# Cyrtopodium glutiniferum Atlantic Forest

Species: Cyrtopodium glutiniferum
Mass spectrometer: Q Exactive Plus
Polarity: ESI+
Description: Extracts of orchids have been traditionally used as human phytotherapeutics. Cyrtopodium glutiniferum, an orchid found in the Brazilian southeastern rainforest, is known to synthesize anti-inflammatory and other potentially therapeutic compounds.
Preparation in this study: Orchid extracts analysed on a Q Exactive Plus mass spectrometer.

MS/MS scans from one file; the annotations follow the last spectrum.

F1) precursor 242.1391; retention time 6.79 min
(86.0972,7) (C5H12N+ (C7H8O4 lost)); (93.0706,5) (C7H9+ (C5H11NO4 lost)); (94.0658,8) (C6H8N+ (C6H12O4 lost)); (96.0815,11) (C6H10N+ (C6H10O4 lost)); (105.0704,5) (C8H9+ (C4H11NO4 lost)); (108.0815,11) (C7H10N+ (C5H10O4 lost)); (110.0971,18) (C7H12N+ (C5H8O4 lost)); (120.0814,41) (C8H10N+ (C4H10O4 lost)); (122.0970,51) (C8H12N+ (C4H8O4 lost)); (123.1003,6); (134.0969,13) (C9H12N+ (C3H8O4 lost)); (138.0918,100) (C8H12NO+ (C4H8O3 lost)); (139.0953,12); (148.0763,5) (C9H10NO+ (C3H10O3 lost)); (150.0919,7) (C9H12NO+ (C3H8O3 lost)); (152.1075,13) (C9H14NO+ (C3H6O3 lost)); (160.1124,9) (C11H14N+ (CH6O4 lost)); (166.0867,15) (C9H12NO2+ (C3H8O2 lost)); (168.1024,10) (C9H14NO2+ (C3H6O2 lost)); (178.1231,24) (C11H16NO+ (CH2O2 + H2O lost)); (179.1265,5); (196.1337,32) (C11H18NO2+ (CH2O2 lost)); (197.1390,5); (206.1182,9) (C12H16NO2+ (2 H2O lost)); (214.1444,59) (C11H20NO3+ (CO lost)); (215.1482,13); (224.1285,13) (C12H18NO3+ (H2O lost)); (242.1393,86) (precursor)
F2) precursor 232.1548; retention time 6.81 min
(72.0453,37) (C3H6NO+ (C8H16O3 lost)); (81.0343,7) (C5H5O+ (C6H17NO3 lost)); (84.0817,6) (C5H10N+ (C6H12O4 lost)); (85.0656,3); (93.0707,3); (100.0399,6) (C4H6NO2+ (C7H16O2 lost)); (102.0921,5) (C5H12NO+ (C6H10O3 lost)); (105.0707,4); (107.0499,6) (C7H7O+ (C4H15NO3 lost)); (118.0505,100) (C4H8NO3+ (C7H14O lost)); (119.0541,4); (126.0558,3); (126.0916,5) (C7H12NO+ (C4H10O3 lost)); (127.0876,4); (137.0971,3); (138.0554,10); (148.0974,5) (C6H14NO3+ (C5H8O lost)); (154.0868,14) (C8H12NO2+ (C3H10O2 lost)); (172.1348,4); (173.0724,6); (173.0958,5); (174.1292,3); (185.0722,4); (187.0880,10); (214.1449,7) (C11H20NO3+ (H2O lost)); (215.0825,19); (217.1106,6); (232.1563,7) (precursor)
F3) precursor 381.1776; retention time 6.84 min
(60.0566,18); (70.0660,44) (C4H8N+); (71.0500,4); (72.0816,5) (C4H10N+); (91.0551,4) (C7H7+); (95.0612,2); (112.0876,11) (C5H10N3+); (113.0714,3); (114.1031,3); (115.0873,9) (C5H11N2O+); (116.0712,29) (C5H10NO2+); (117.0694,4); (130.0981,9) (C5H12N3O+); (145.0652,3); (157.1089,2); (158.0814,3); (158.0929,19) (C6H12N3O2+); (159.0963,2); (161.0603,4) (C10H9O2+); (175.1195,94) (C6H15N4O2+); (176.1235,8); (201.0989,8) (C7H13N4O3+ (C10H12O3 lost)); (217.1303,3); (276.1244,2); (319.1780,3); (335.1722,9) (C16H23N4O4+ (CH2O2 lost)); (336.1762,2); (381.1779,100) (precursor)
F4) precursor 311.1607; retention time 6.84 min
(60.0453,30) (C2H6NO+); (72.0816,18) (C4H10N+); (87.0560,3); (107.0498,100) (C7H7O+); (108.0529,7); (112.0760,3); (114.0917,2); (118.0868,27) (C5H12NO2+ (C10H11NO3 lost)); (119.0901,2); (130.0865,6) (C6H12NO2+ (C9H11NO3 lost)); (148.0429,4); (159.1132,24) (C7H15N2O2+ (C8H8O3 lost)); (160.1167,2); (187.1086,6) (C8H15N2O3+ (C7H8O2 lost)); (205.1188,95) (C8H17N2O4+ (C7H6O lost)); (206.1224,10); (211.0539,3); (294.0972,1)
F5) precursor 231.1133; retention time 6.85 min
(74.0245,9) (C2H4NO2+ (C11H11N lost)); (102.0557,4) (C4H8NO2+ (C9H7N lost)); (118.0507,2); (118.0657,4) (C8H8N+ (C5H7NO2 lost)); (130.0657,24) (C9H8N+ indolylmethyl (quinolinium)); (131.0690,3); (132.0813,2) (C9H10N+ (C4H5NO2 lost)); (143.0734,7); (144.0814,8) (C10H10N+ (C3H5NO2 lost)); (146.0605,19) (C9H8NO+ (C4H7NO lost)); (147.0641,2); (154.0656,8) (C11H8N+ (C2H7NO2 lost)); (156.0811,2) (C11H10N+ (C2H5NO2 lost)); (157.0891,3); (158.0969,100) (C11H12N+ (C2H3NO2 lost)); (159.1007,16); (168.0813,20) (C12H10N+ (CH5NO2 lost)); (169.0852,3); (170.0969,2) (C12H12N+ (CH3NO2 lost)); (172.0756,2) (C11H10NO+ (C2H5NO lost)); (185.1084,2) (C12H13N2+ (CH2O2 lost)); (187.1235,1) (C12H15N2+ (CO2 lost)); (188.0712,28) (C11H10NO2+ (C2H5N lost)); (189.0749,5); (196.0762,2) (C13H10NO+ (H2O + NH3 lost)); (214.0868,24) (C13H12NO2+ (NH3 lost)); (215.0905,5); (231.1136,17) (precursor)
F6) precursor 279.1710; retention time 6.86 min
(57.0709,8) (C4H9+); (58.0661,6) (C3H8N+); (60.0817,14) (C3H10N+); (72.0451,3) (C3H6NO+); (84.0816,52) (C5H10N+ (C10H13NO3 lost)); (105.0706,27) (C8H9+ (C7H14N2O3 lost)); (110.0610,4) (C6H8NO+ (C9H15NO2 lost)); (120.0813,7) (C8H10N+ (C7H13NO3 lost)); (121.0652,3) (C8H9O+ (C7H14N2O2 lost)); (129.1028,30) (C6H13N2O+ (C9H10O2 lost)); (130.0868,16) (C6H12NO2+ (C9H11NO lost)); (136.0761,3) (C8H10NO+ (C7H13NO2 lost)); (146.0624,3); (146.0969,11) (C10H12N+ (C5H11NO3 lost)); (147.1129,8) (C6H15N2O2+ (C9H8O lost)); (149.0238,66) (C8H5O3+ (C7H18N2 lost)); (150.0272,9); (164.0713,5) (C9H10NO2+ (C6H13NO lost)); (166.0623,4); (174.0921,3) (C11H12NO+ (C4H11NO2 lost)); (174.1496,5) (C9H20NO2+ (C6H3NO lost)); (192.1019,5); (216.1395,3) (C14H18NO+ (CH5NO2 lost)); (220.0970,4); (233.1656,5) (C14H21N2O+ (CH2O2 lost)); (262.1080,5); (262.1442,3) (C15H20NO3+ (NH3 lost)); (279.1711,100) (precursor)
F7) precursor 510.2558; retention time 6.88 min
(59.0500,8) (C3H7O+); (69.0342,15) (C4H5O+); (70.0659,35); (81.0342,29) (C5H5O+); (83.0501,9) (C5H7O+); (84.0815,10); (85.0292,97) (C4H5O2+); (91.0550,8) (C7H7+); (93.0708,8) (C7H9+); (95.0494,10) (C6H7O+); (97.0291,35) (C5H5O2+); (99.0448,9) (C5H7O2+); (105.0705,30) (C8H9+); (107.0499,16) (C7H7O+); (109.0291,16) (C6H5O2+); (110.0717,10); (126.0554,7); (127.0393,60) (C6H7O3+); (133.1015,100) (C10H13+); (137.0601,13) (C8H9O2+); (138.0557,7); (145.0497,36) (C6H9O4+); (151.0758,8) (C9H11O2+); (163.0596,7); (187.0607,51) (C8H11O5+); (209.1546,16) (C13H21O2+); (271.0832,7) (C12H15O7+); (349.1143,8) (C14H21O10+ (C8H19NO2 lost))
F8) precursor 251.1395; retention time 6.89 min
(79.0550,1); (84.0452,30) (C4H6NO+ (C9H13NO2 lost)); (85.0485,1); (98.9848,2); (105.0706,100) (C8H9+ (C5H10N2O3 lost)); (106.0739,9); (122.0970,46) (C8H12N+ (C5H7NO3 lost)); (123.1005,5); (130.0505,7) (C5H8NO3+ (C8H11N lost)); (205.1345,7) (C12H17N2O+ (CH2O2 lost)); (206.1372,1); (234.1131,30) (C13H16NO3+ (NH3 lost)); (235.1164,6); (251.1400,16) (precursor)
F9) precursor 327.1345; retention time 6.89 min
(89.0604,6); (98.9849,11); (107.0498,100) (C7H7O+); (108.0530,8); (130.0657,21) (C9H8N+ (C9H11NO4 lost)); (131.0693,2); (132.0449,7) (C8H6NO+ (C10H13NO3 lost)); (133.0865,3); (137.0602,2); (157.0766,28) (C10H9N2+ (C8H10O4 lost)); (158.0606,26) (C10H8NO+ (C8H11NO3 lost)); (158.0797,4); (159.0643,3); (159.0923,2); (174.9922,2); (175.0872,45) (C10H11N2O+ (C8H8O3 lost)); (176.0909,5); (203.0821,47) (C11H11N2O2+ (C7H8O2 lost)); (204.0857,7); (221.0928,61) (C11H13N2O3+ (C7H6O lost)); (222.0962,6); (222.1142,2); (250.1081,5) (C13H16NO4+ (C5H3N lost)); (267.1345,3); (274.1089,2); (292.1179,4); (309.1234,5); (327.1393,15) (precursor)
F10) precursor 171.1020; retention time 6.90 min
(55.0551,6) (C4H7+ (C5H8O3 lost)); (67.0551,54) (C5H7+ (C4H8O3 lost)); (68.0585,4); (71.0500,9) (C4H7O+ (C5H8O2 lost)); (72.0452,46); (73.0293,7) (C3H5O2+ (C6H10O lost)); (79.0550,27) (C6H7+ (C3H8O3 lost)); (81.0707,41) (C6H9+ (C3H6O3 lost)); (82.0740,4); (83.0499,7) (C5H7O+ (C4H8O2 lost)); (83.0863,16) (C6H11+ (C3H4O3 lost)); (89.0717,49); (91.0547,4); (93.0706,8) (C7H9+ (C2H6O3 lost)); (98.0610,5); (107.0862,100) (C8H11+ (CH2O2 + H2O lost)); (108.0895,15); (109.1018,24) (C8H13+ (CH2O3 lost)); (111.0447,40) (C6H7O2+ (C3H8O lost)); (111.0811,19) (C7H11O+ (C2H4O2 lost)); (112.0480,5); (125.0967,15) (C8H13O+ (CH2O2 lost)); (126.0555,20); (135.0809,11) (C9H11O+ (2 H2O lost)); (148.9775,4); (153.0915,90) (C9H13O2+ (H2O lost)); (154.0957,12); (171.1021,76) (precursor)
F11) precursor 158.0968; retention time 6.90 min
(67.0550,2) (C5H7+ (C6H5N lost)); (70.0660,3) (C4H8N+ (C7H4 lost)); (71.0499,2); (72.0452,3); (72.0815,2); (84.0817,3); (86.0970,2); (91.0549,2) (C7H7+ (C4H5N lost)); (95.0498,2); (95.0864,3); (98.0609,4); (99.0448,3); (112.0764,5); (114.0553,2); (114.0921,3); (116.0713,2); (116.1078,2); (117.0579,3); (117.0705,3) (C9H9+ (C2H3N lost)); (130.0658,11) (C9H8N+ (C2H4 lost)); (131.0693,2); (131.0860,5) (C10H11+ (HCN lost)); (132.0813,3) (C9H10N+ (C2H2 lost)); (140.0708,3); (143.0734,39) (C10H9N+•); (144.0769,7); (146.9615,2); (158.0969,100) (precursor)
F12) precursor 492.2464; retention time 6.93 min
(60.0453,6) (C2H6NO+); (69.0709,7) (C5H9+); (72.0816,25) (C4H10N+); (86.0972,88) (C5H12N+); (87.1006,5); (107.0499,17) (C7H7O+); (113.1079,24) (C6H13N2+); (130.0656,28) (C9H8N+); (132.0813,21) (C9H10N+); (141.1027,100) (C7H13N2O+); (142.1066,6); (159.0921,80) (C10H11N2+); (160.0957,9); (170.0604,10) (C11H8NO+); (175.0723,10) (C6H11N2O4+); (177.0548,6) (C10H9O3+); (187.0872,13) (C11H11N2O+); (193.0823,7) (C6H13N2O5+); (227.1544,9); (272.1764,32) (C16H22N3O+); (300.1715,90) (C17H22N3O2+ (C6H12N2O5 lost)); (301.1747,18); (379.1645,6); (386.1806,9); (387.2040,13) (C20H27N4O4+ (C3H7NO3 lost)); (474.2365,18) (C23H32N5O6+ (H2O lost)); (475.2355,5); (492.2487,19) (precursor)
F13) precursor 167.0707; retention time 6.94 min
(69.0343,6) (C4H5O+ (C5H6O2 lost)); (75.0448,7) (C3H7O2+ (C6H4O lost)); (79.0550,16) (C6H7+ (C3H4O3 lost)); (81.0706,11) (C6H9+ (C3H2O3 lost)); (84.9604,20); (91.0550,16) (C7H7+ (C2H4O3 lost)); (93.0706,100) (C7H9+ (C2H2O3 lost)); (94.0738,9); (105.0705,7) (C8H9+ (CH2O3 lost)); (107.0499,6) (C7H7O+ (C2H4O2 lost)); (107.0862,21); (108.0450,6); (109.0654,72) (C7H9O+ (C2H2O2 lost)); (110.0686,6); (111.0447,13) (C6H7O2+ (C3H4O lost)); (111.0811,20) (C7H11O+ (C2O2 lost)); (121.0656,7) (C8H9O+ (CH2O2 lost)); (121.1018,66); (122.1050,8); (123.0448,13) (C7H7O2+ (C2H4O lost)); (126.0555,9); (131.0861,51); (132.0897,7); (149.0715,8); (149.0966,97); (150.0550,6); (150.1007,12); (167.0706,87) (precursor)
F14) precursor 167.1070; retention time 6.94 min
(69.0342,6) (C4H5O+ (C6H10O lost)); (79.0550,14) (C6H7+ (C4H8O2 lost)); (81.0707,11) (C6H9+ (C4H6O2 lost)); (84.9605,23); (91.0550,16) (C7H7+ (C3H8O2 lost)); (93.0706,82) (C7H9+ (C3H6O2 lost)); (94.0739,10); (105.0707,8) (C8H9+ (C2H6O2 lost)); (107.0499,9) (C7H7O+ (C3H8O lost)); (107.0863,17) (C8H11+ (C2H4O2 lost)); (109.0654,59) (C7H9O+ (C3H6O lost)); (110.0684,9); (111.0448,11) (C6H7O2+ (C4H8 lost)); (111.0812,14) (C7H11O+ (C3H4O lost)); (121.0655,7) (C8H9O+ (C2H6O lost)); (121.1018,55) (C9H13+ (CH2O2 lost)); (122.0606,6); (122.1051,9); (123.0445,16) (C7H7O2+ (C3H8 lost)); (126.0555,16); (127.0396,6); (131.0861,48) (C10H11+ (2 H2O lost)); (132.0897,8); (149.0715,7); (149.0966,83) (C10H13O+ (H2O lost)); (150.0554,8); (150.1006,13); (167.1068,100) (precursor)
F15) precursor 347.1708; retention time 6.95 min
(85.0289,11) (C4H5O2+); (86.0971,4); (93.0705,32) (C7H9+); (107.0498,32) (C7H7O+); (107.0860,3); (108.0529,13); (109.0655,24) (C7H9O+); (111.0811,31) (C7H11O+); (112.0843,3); (121.0653,4); (121.1016,17) (C9H13+); (130.0500,4); (131.0859,14) (C10H11+); (137.0602,4); (149.0966,44) (C10H13O+ (C6H14O7 lost)); (151.0758,16) (C9H11O2+ (C7H16O6 lost)); (167.1071,100) (C10H15O2+ (C6H12O6 lost)); (168.1102,11); (185.1178,73) (C10H17O3+ (C6H10O5 lost)); (186.1214,12); (211.0864,14); (235.0864,4); (239.0816,8); (242.1018,3); (257.0928,4); (283.1102,4); (329.1138,49); (330.1157,15)
F16) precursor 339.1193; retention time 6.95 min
(70.0660,35) (C4H8N+); (74.0246,15) (C2H4NO2+); (87.0560,55) (C3H7N2O+); (88.0401,87) (C3H6NO2+); (91.0550,97) (C7H7+); (107.0497,23) (C7H7O+); (114.0917,17) (C6H12NO+); (116.0347,15) (C4H6NO3+); (117.0704,31) (C9H9+); (133.0612,100) (C4H9N2O3+); (145.0290,17) (C9H5O2+ (C6H14N2O5 lost)); (145.0650,33) (C10H9O+ (C5H10N2O6 lost)); (160.0757,11) (C10H10NO+ (C5H9NO6 lost)); (161.0603,31) (C10H9O2+ (C5H10N2O5 lost)); (177.0553,55) (C10H9O3+ (C5H10N2O4 lost)); (178.0865,18) (C10H12NO2+ (C5H7NO5 lost)); (187.0875,22) (C11H11N2O+ (C4H8O6 lost)); (188.0920,10); (209.1653,14); (227.1759,10); (233.0927,26) (C12H13N2O3+ (C3H6O4 lost)); (276.0873,27) (C14H14NO5+ (CH5NO2 lost)); (293.1129,12); (304.0813,11); (321.1097,18) (C15H17N2O6+ (H2O lost)); (322.0931,35) (C15H16NO7+ (NH3 lost)); (322.2499,23); (323.0966,11)
F17) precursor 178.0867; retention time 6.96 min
(81.0706,9) (C6H9+ (C4H3NO2 lost)); (88.0223,13); (91.0549,27) (C7H7+ (C3H5NO2 lost)); (93.0706,12) (C7H9+ (C3H3NO2 lost)); (105.0705,17) (C8H9+ (C2H3NO2 lost)); (107.0861,10) (C8H11+ (C2HNO2 lost)); (109.0655,10) (C7H9O+ (C3H3NO lost)); (118.0371,5); (118.0657,9) (C8H8N+ (C2H4O2 lost)); (119.0497,13) (C8H7O+ (C2H5NO lost)); (119.0861,9) (C9H11+ (CHNO2 lost)); (132.0449,16) (C8H6NO+ (C2H6O lost)); (132.0813,28) (C9H10N+ (CH2O2 lost)); (133.0661,7) (C9H9O+ (CH3NO lost)); (133.1017,30); (137.0603,30) (C8H9O2+ (C2H3N lost)); (137.0963,8); (142.0653,7) (C10H8N+ (2 H2O lost)); (146.0322,12); (147.0444,19) (C9H7O2+ (CH5N lost)); (151.0394,7); (151.0763,6) (C9H11O2+ (HCN lost)); (151.1122,10); (160.0762,100) (C10H10NO+ (H2O lost)); (161.0615,5) (C10H9O2+ (NH3 lost)); (161.0796,15); (161.0965,14); (178.0865,29) (precursor)
F18) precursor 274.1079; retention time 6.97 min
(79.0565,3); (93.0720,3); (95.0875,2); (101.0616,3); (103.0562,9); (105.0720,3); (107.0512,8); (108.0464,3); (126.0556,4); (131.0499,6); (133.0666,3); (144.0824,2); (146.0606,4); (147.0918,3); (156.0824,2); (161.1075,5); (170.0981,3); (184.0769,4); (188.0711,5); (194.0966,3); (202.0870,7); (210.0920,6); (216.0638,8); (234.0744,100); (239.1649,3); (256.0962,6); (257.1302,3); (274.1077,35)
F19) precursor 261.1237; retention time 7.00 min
(69.0342,2); (70.0660,12) (C4H8N+ (C10H9NO3 lost)); (80.0502,1); (86.0972,2); (87.0448,9) (C4H7O2+ (C10H10N2O lost)); (88.0763,4); (98.0607,100) (C5H8NO+ (C9H9NO2 lost)); (99.0640,7); (102.0920,1); (106.0871,2); (116.0712,14) (C5H10NO2+ (C9H7NO lost)); (126.0555,44) (C6H8NO2+ (C8H9NO lost)); (127.0590,4); (130.0656,6) (C9H8N+ (C5H9NO3 lost)); (131.0690,1); (157.0765,2); (180.0814,1); (183.0921,1); (184.1339,4); (197.1076,2); (209.1179,1); (225.1025,3); (226.1066,1); (234.1243,1); (243.1134,39) (C14H15N2O2+ (H2O lost)); (244.1172,10); (244.1911,5); (261.1244,4) (precursor)
F20) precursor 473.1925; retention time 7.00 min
(69.0344,1); (70.0661,2); (85.0293,3); (86.0973,3); (107.0498,100) (C7H7O+); (108.0530,7); (130.0657,26) (C9H8N+); (131.0688,2); (144.0812,2); (146.0602,2); (188.0712,10) (C11H10NO2+); (189.0744,1); (200.0707,2); (205.0978,5) (C11H13N2O2+); (206.0983,1); (222.0912,2); (234.0918,5) (C16H12NO+); (235.0947,1); (248.1063,2); (294.1135,6) (C18H16NO3+ (C6H13NO5 lost)); (295.1152,1); (311.1400,12) (C18H19N2O3+ (C6H10O5 lost)); (312.1412,2); (455.1735,2); (456.1654,7); (457.1656,2); (473.1897,31) (precursor)
F21) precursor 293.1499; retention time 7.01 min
(67.0551,9) (C5H7+); (70.0660,5) (C4H8N+); (81.0707,8) (C6H9+); (87.0560,5) (C3H7N2O+); (91.0549,9) (C7H7+); (93.0706,7) (C7H9+); (95.0862,19) (C7H11+ (C8H10N2O4 lost)); (98.0607,5) (C5H8NO+ (C10H13NO3 lost)); (100.0400,17) (C4H6NO2+ (C11H15NO2 lost)); (105.0705,5) (C8H9+ (C7H12N2O4 lost)); (107.0861,5) (C8H11+ (C7H10N2O4 lost)); (109.1018,5) (C8H13+ (C7H8N2O4 lost)); (113.0715,11) (C5H9N2O+ (C10H12O3 lost)); (114.0555,23) (C5H8NO2+ (C10H13NO2 lost)); (119.0860,9) (C9H11+ (C6H10N2O4 lost)); (123.0810,6) (C8H11O+ (C7H10N2O3 lost)); (133.1017,5) (C10H13+ (C5H8N2O4 lost)); (142.0503,40) (C6H8NO3+ (C9H13NO lost)); (159.0768,100) (C6H11N2O3+ (C9H10O lost)); (160.0807,8); (161.1330,6) (C12H17+ (C3H4N2O4 lost)); (175.1485,9) (C13H19+ (C2H2N2O4 lost)); (203.1436,7) (C14H19O+ (CH2N2O3 lost)); (221.1541,14) (C14H21O2+ (CN2O2 lost)); (239.1648,27); (240.1682,5); (257.1754,7); (293.1505,11) (precursor)
F22) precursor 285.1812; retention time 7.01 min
(55.0551,2); (69.0707,9) (C5H9+); (70.0659,2); (83.0862,5) (C6H11+); (86.0972,100) (C5H12N+ (C9H13NO4 lost)); (87.0447,3); (97.0655,4) (C6H9O+ (C8H16N2O3 lost)); (98.0608,2); (105.0706,2); (107.0499,7) (C7H7O+ (C7H18N2O3 lost)); (109.0654,4); (121.0654,2); (126.0919,10) (C7H12NO+ (C7H13NO3 lost)); (132.1024,2); (137.0601,2); (150.0779,3); (154.0866,6) (C8H12NO2+ (C6H13NO2 lost)); (172.0975,8) (C8H14NO3+ (C6H11NO lost)); (175.0761,2); (182.1182,59) (C10H16NO2+ (C4H9NO2 lost)); (183.1214,8); (194.0276,4); (245.1867,32); (267.1208,2); (267.1714,3); (268.1093,2); (271.0859,4); (285.1819,53) (precursor)

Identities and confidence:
F1 (242.1391): Ion C12H20NO4+, likely [M+H]+ of C12H19NO4; structure open.
F2 (232.1548): Composition C11H22NO4+; not identified further.
F3 (381.1776): Ion C17H25N4O6+, likely [M+H]+ of C17H24N4O6; structure open. Class: Carboxylic acids and derivatives.
Chance of each structure for C17H24N4O6 [M+H]+: 14% N=C(N)NCCCC(NC(=O)CC(O)(Cc1ccccc1)C(=O)O)C(=O)O (in silico); 86% not listed
F4 (311.1607): Ion C15H23N2O5+, likely [M+H]+ of C15H22N2O5; structure open. Class: Carboxylic acids and derivatives.
F5 (231.1133): [M+H]+, C13H14N2O2, c1ccc2c3c([nH]c2c1)C(C)NC(C(=O)O)C3, Tetrahydroharman-3-carboxylic acid [level 2]. Class: Harmala alkaloids.
F6 (279.1710): Ion C15H23N2O3+, likely [M+H]+ of C15H22N2O3; structure open. Class: Carboxylic acids and derivatives.
F7 (510.2558): Composition C22H40NO12+; not identified further.
F8 (251.1395): Ion C13H19N2O3+, likely [M+H]+ of C13H18N2O3; structure open. Class: Carboxylic acids and derivatives.
Chance of each structure for C13H18N2O3 [M+H]+: 23% 2-amino-5-oxo-5-(2-phenylethylamino)pentanoic acid, NC(CCC(=O)NCCc1ccccc1)C(=O)O (in silico); 77% not listed
F9 (327.1345): Ion C18H19N2O4+, likely [M+H]+ of C18H18N2O4; structure open.
F10 (171.1020): Ion C9H15O3+, likely [M+H]+ of C9H14O3; structure open.
F11 (158.0968): Composition C11H12N+; not identified further. May be an in-source fragment.
F12 (492.2464): Ion C23H34N5O7+, likely [M+H]+ of C23H33N5O7; structure open. Class: Polypeptides.
Chance of each structure for C23H33N5O7 [M+H]+: 17% CCC(C)C(N)C(=O)NC(Cc1c[nH]c2ccccc12)C(=O)NC(CO)C(=O)NC(CO)C(=O)O (in silico); 83% not listed
F13 (167.0707): Composition C9H11O3+; not identified further.
F14 (167.1070): Composition C10H15O2+; not identified further. May be an in-source fragment.
F15 (347.1708): Ion C16H27O8+, likely [M+H]+ of C16H26O8; structure open.
F16 (339.1193): Ion C15H19N2O7+, likely [M+H]+ of C15H18N2O7; structure open.
F17 (178.0867): Composition C10H12NO2+; not identified further. Co-elutes with F16, which gives this ion as a fragment: possibly formed in the source.
F18 (274.1079): No confident match or formula.
F19 (261.1237): Composition C14H17N2O3+; not identified further.
F20 (473.1925): Best ion formula, uncertain: C24H29N2O8+.
F21 (293.1499): Best ion formula, uncertain: C15H21N2O4+.
F22 (285.1812): Composition C14H25N2O4+; not identified further.
